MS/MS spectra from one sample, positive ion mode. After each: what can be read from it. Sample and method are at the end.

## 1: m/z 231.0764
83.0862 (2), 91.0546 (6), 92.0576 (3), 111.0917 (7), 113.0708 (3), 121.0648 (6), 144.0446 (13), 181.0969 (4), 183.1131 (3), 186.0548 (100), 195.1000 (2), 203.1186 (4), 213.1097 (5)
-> Ion C12H11N2O3+, likely [M+H]+ of C12H10N2O3; structure open. (p = 0.77). RT 2.4 min.
Assigned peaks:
- 91.0546 C7H7+ (loss of C5H4N2O3)
- 121.0648 C8H9O+ (loss of C4H2N2O2)
- 144.0446 C9H6NO+ (loss of C3H5NO2)
- 186.0548 C11H8NO2+ (loss of CH3NO)

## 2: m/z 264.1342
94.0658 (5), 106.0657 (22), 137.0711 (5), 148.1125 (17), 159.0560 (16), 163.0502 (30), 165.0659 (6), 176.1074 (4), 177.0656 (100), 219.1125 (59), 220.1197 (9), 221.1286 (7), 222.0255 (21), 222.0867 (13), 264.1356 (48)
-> Best ion formula, uncertain: C13H18N3O3+. (p = 0.76). RT 2.8 min.
Assigned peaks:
- 94.0658 C6H8N+ (loss of C7H10N2O3)
- 106.0657 C7H8N+ (loss of C6H10N2O3)
- 137.0711 C7H9N2O+ (loss of C6H9NO2)
- 148.1125 C10H14N+ (loss of C3H4N2O3)
- 159.0560 C9H7N2O+ (loss of C4H11NO2)
- 163.0502 C8H7N2O2+ (loss of C5H11NO)
- 165.0659 C8H9N2O2+ (loss of C5H9NO)
- 176.1074 C11H14NO+ (loss of C2H4N2O2)
- 177.0656 C9H9N2O2+ (loss of C4H9NO)
- 219.1125 C12H15N2O2+ (loss of CH3NO)
- 221.1286 C12H17N2O2+ (loss of HNCO)
- 222.0867 C10H12N3O3+ (loss of C3H6)
- 264.1356 C13H18N3O3+ (precursor)

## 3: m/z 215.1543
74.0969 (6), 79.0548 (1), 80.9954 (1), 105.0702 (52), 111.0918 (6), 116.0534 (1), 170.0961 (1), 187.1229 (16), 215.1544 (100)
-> Composition C14H19N2+; not identified further. (p = 0.97). RT 2.8 min.
Assigned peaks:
- 74.0969 C4H12N+ (loss of C10H7N)
- 105.0702 C8H9+ (loss of C6H10N2)
- 111.0918 C6H11N2+ (loss of C8H8)
- 187.1229 C12H15N2+ (loss of C2H4)
- 215.1544 C14H19N2+ (precursor)

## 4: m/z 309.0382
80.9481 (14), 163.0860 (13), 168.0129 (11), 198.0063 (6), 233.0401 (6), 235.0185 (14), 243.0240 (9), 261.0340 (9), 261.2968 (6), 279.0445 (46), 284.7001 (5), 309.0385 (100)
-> Unassigned. RT 1.9 min.

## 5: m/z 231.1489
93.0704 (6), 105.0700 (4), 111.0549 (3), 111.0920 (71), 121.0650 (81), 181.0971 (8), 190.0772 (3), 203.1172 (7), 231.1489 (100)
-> Composition C14H19N2O+; not identified further. (p = 0.99). RT 2.2 min.
Assigned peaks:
- 93.0704 C7H9+ (loss of C7H10N2O)
- 105.0700 C8H9+ (loss of C6H10N2O)
- 111.0549 C5H7N2O+ (loss of C9H12)
- 111.0920 C6H11N2+ (loss of C8H8O)
- 121.0650 C8H9O+ (loss of C6H10N2)
- 203.1172 C12H15N2O+ (loss of C2H4)
- 231.1489 C14H19N2O+ (precursor)

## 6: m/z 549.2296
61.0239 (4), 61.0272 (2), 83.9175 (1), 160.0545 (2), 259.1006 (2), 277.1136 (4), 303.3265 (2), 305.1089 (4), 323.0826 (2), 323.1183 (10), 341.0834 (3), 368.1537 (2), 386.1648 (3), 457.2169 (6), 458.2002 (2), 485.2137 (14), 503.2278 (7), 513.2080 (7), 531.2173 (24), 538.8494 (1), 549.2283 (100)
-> Formula only (level 4): C23H27F3N10O3, [M+H]+. RT 2.6 min.
Assigned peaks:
- 341.0834 C10H8F3N10O+
- 368.1537 C16H20F2N5O3+ (loss of C7H8FN5)
- 386.1648 C17H18F2N9+ (loss of C6H10FNO3)
- 485.2137 C22H24F3N10+ (loss of CH2O2 + H2O)
- 513.2080 C23H24F3N10O+ (loss of 2 H2O)
- 531.2173 C23H26F3N10O2+ (loss of H2O)
- 549.2283 C23H28F3N10O3+ (precursor)

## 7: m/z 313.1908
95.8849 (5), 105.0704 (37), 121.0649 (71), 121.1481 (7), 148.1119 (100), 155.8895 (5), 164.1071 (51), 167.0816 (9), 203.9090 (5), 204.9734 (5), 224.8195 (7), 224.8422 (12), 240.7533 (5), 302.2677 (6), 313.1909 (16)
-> Composition C19H25N2O2+; not identified further. Class: Carboxylic acids and derivatives. (p = 0.99). RT 2.8 min.
Assigned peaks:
- 105.0704 C8H9+
- 121.0649 C8H9O+ (loss of C11H16N2O)
- 148.1119 C10H14N+ (loss of C9H11NO2)
- 164.1071 C10H14NO+ (loss of C9H11NO)
- 167.0816 C8H11N2O2+ (loss of C11H14)
- 313.1909 C19H25N2O2+ (precursor)

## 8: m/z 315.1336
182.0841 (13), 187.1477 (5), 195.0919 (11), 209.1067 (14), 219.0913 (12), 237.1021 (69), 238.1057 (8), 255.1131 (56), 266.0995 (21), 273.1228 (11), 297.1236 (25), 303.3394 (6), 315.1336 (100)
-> Ion C17H19N2O4+, likely [M+H]+ of C17H18N2O4; structure open. (p = 0.87). RT 2.5 min.
Assigned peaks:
- 182.0841 C12H10N2+•
- 187.1477 C14H19+ (loss of C3N2O4)
- 195.0919 C13H11N2+ (loss of C4H8O4)
- 209.1067 C14H13N2+ (loss of C3H6O4)
- 219.0913 C15H11N2+ (loss of C2H8O4)
- 237.1021 C15H13N2O+ (loss of C2H6O3)
- 255.1131 C15H15N2O2+ (loss of C2H4O2)
- 273.1228 C15H17N2O3+ (loss of C2H2O)
- 297.1236 C17H17N2O3+ (loss of H2O)
- 315.1336 C17H19N2O4+ (precursor)

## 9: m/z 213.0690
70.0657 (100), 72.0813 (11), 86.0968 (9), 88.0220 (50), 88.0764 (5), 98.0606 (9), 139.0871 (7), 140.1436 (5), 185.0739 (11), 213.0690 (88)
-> Ion C9H13N2O2S+, likely [M+H]+ of C9H12N2O2S; structure open. Class: Carboxylic acids and derivatives. (p = 0.92). RT 1.2 min.
Assigned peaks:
- 70.0657 C4H8N+ (loss of C5H5NO2S)
- 72.0813 C4H10N+ (loss of C5H3NO2S)
- 88.0220 C3H6NS+ (loss of C6H7NO2)
- 88.0764 C4H10NO+ (loss of C5H3NOS)
- 98.0606 C5H8NO+ (loss of C4H5NOS)
- 139.0871 C7H11N2O+ (loss of C2H2OS)
- 185.0739 C8H13N2OS+ (loss of CO)
- 213.0690 C9H13N2O2S+ (precursor)
Possible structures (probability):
- 5-thia-1,7-diazatricyclo[7.3.0.03,7]dodecane-2,8-dione, O=C1C2CSCN2C(=O)C2CCCN12 as [M+H]+: 45%
- C=CCC1N=C(O)C2CSCN2C1=O as [M+H]+ (in silico): 4%
- O=C(O)C1CCCN1C(=O)C1CSCN1 as [M+H-H2O]+: 4%
- something else: 47%

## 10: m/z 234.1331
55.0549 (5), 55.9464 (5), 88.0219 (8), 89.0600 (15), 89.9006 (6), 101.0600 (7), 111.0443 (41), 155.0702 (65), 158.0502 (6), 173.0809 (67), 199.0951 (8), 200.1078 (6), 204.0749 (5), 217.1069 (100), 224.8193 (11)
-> Composition C10H20NO5+; not identified further. (p = 1.00). RT 2.5 min.
Assigned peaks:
- 55.0549 C4H7+ (loss of C6H13NO5)
- 89.0600 C4H9O2+ (loss of C6H11NO3)
- 101.0600 C5H9O2+ (loss of C5H11NO3)
- 111.0443 C6H7O2+ (loss of C4H13NO3)
- 155.0702 C8H11O3+ (loss of C2H9NO2)
- 173.0809 C8H13O4+ (loss of C2H7NO)
- 217.1069 C10H17O5+ (loss of NH3)

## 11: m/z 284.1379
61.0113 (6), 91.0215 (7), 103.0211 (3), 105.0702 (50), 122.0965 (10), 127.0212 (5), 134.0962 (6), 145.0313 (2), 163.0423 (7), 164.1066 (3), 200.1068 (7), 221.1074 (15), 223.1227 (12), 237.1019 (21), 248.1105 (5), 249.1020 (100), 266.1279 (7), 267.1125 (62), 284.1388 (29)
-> Composition C16H18N3O2+; not identified further. (p = 0.97). RT 2.2 min.
Assigned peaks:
- 105.0702 C8H9+ (loss of C8H9N3O2)
- 122.0965 C8H12N+ (loss of C8H6N2O2)
- 134.0962 C9H12N+ (loss of C7H6N2O2)
- 200.1068 C13H14NO+ (loss of C3H4N2O)
- 221.1074 C15H13N2+ (loss of CH5NO2)
- 223.1227 C15H15N2+ (loss of CH3NO2)
- 237.1019 C15H13N2O+ (loss of CH5NO)
- 249.1020 C16H13N2O+ (loss of H2O + NH3)
- 267.1125 C16H15N2O2+ (loss of NH3)
- 284.1388 C16H18N3O2+ (precursor)

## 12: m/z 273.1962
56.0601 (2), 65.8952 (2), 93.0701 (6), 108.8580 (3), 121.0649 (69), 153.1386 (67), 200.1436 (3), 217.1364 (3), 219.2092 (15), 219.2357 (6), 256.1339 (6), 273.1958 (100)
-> Composition C17H25N2O+; not identified further. (p = 0.99). RT 3.0 min.
Assigned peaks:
- 93.0701 C7H9+ (loss of C10H16N2O)
- 121.0649 C8H9O+ (loss of C9H16N2)
- 153.1386 C9H17N2+ (loss of C8H8O)
- 200.1436 C14H18N+ (loss of C3H7NO)
- 273.1958 C17H25N2O+ (precursor)

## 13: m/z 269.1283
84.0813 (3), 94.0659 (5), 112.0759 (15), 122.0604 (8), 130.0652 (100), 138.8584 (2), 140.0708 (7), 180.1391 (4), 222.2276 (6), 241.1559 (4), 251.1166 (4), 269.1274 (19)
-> Composition C16H17N2O2+; not identified further. (p = 0.99). RT 2.6 min.
Assigned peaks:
- 94.0659 C6H8N+ (loss of C10H9NO2)
- 112.0759 C6H10NO+ (loss of C10H7NO)
- 122.0604 C7H8NO+ (loss of C9H9NO)
- 130.0652 C9H8N+ (loss of C7H9NO2)
- 140.0708 C7H10NO2+ (loss of C9H7N)
- 269.1274 C16H17N2O2+ (precursor)

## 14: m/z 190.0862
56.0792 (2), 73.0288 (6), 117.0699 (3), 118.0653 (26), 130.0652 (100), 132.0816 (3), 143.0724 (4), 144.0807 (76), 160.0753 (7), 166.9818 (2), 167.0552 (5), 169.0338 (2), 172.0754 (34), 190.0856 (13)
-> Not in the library, but it fragments like Indolelactic acid (O=C(O)C(O)Cc1c[nH]c2ccccc12) offset by -15.9949 = -O. Ion C11H12NO2+, neutral C11H11NO2. The link is tentative. RT 2.5 min.
Assigned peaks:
- 117.0699 C9H9+ (loss of C2H3NO2)
- 118.0653 C8H8N+ (loss of C3H4O2)
- 130.0652 C9H8N+ (loss of C2H4O2)
- 132.0816 C9H10N+ (loss of C2H2O2)
- 144.0807 C10H10N+ (loss of CH2O2)
- 160.0753 C10H10NO+ (loss of CH2O)
- 172.0754 C11H10NO+ (loss of H2O)
- 190.0856 C11H12NO2+ (precursor)

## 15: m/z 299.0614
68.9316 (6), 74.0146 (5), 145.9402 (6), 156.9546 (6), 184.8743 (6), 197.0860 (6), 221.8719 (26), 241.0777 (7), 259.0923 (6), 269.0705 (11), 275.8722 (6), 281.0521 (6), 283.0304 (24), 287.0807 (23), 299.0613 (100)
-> No confident match or formula. RT 1.8 min.

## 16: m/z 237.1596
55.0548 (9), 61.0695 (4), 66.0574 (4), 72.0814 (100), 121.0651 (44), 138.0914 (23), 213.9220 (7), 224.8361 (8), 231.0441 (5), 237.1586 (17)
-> Ion C13H21N2O2+, likely [M+H]+ of C13H20N2O2; structure open. Class: Carboxylic acids and derivatives. (p = 0.99). RT 1.7 min.
Assigned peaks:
- 55.0548 C4H7+ (loss of C9H14N2O2)
- 72.0814 C4H10N+ (loss of C9H11NO2)
- 121.0651 C8H9O+ (loss of C5H12N2O)
- 138.0914 C8H12NO+ (loss of C5H9NO)
- 237.1586 C13H21N2O2+ (precursor)
Possible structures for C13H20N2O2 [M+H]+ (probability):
- 2-amino-N-[2-(4-hydroxyphenyl)ethyl]-3-methylbutanamide, CC(C)C(N)C(=O)NCCc1ccc(O)cc1 (in silico): 20%
- something else: 80%

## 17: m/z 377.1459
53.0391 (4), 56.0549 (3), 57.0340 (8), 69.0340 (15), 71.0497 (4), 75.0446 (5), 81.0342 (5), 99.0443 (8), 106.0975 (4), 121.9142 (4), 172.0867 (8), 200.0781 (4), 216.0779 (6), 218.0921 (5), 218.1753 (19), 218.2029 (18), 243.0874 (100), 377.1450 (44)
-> Formula C17H20N4O6, ion [M+H]+. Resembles Riboflavin (Cc1cc2nc3c(=O)[nH]c(=O)nc-3n(CC(O)C(O)C(O)CO)c2cc1C) but not peak for peak; possibly an isomer. Compound class: Pteridines and derivatives. RT 2.2 min.
Assigned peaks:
- 57.0340 C3H5O+
- 69.0340 C4H5O+
- 71.0497 C4H7O+
- 75.0446 C3H7O2+
- 81.0342 C5H5O+
- 99.0443 C5H7O2+
- 172.0867 C10H10N3+
- 377.1450 C17H21N4O6+ (precursor)

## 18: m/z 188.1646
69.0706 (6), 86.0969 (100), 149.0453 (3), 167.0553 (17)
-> Ion C10H22NO2+, likely [M+H]+ of C10H21NO2; structure open. (p = 0.95). RT 3.0 min.
Assigned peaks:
- 69.0706 C5H9+ (loss of C5H13NO2)
- 86.0969 C5H12N+ (loss of C5H10O2)

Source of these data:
Species: Escherichia coli
MS platform: Q Exactive HF
Preparation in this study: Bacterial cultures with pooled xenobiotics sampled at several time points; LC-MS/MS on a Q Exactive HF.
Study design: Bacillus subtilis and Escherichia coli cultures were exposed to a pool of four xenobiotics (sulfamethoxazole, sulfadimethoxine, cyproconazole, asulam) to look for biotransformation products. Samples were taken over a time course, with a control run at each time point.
Sample: time: time point 5; treatment: control (no xenobiotics); method: Q Exactive HF
Dataset: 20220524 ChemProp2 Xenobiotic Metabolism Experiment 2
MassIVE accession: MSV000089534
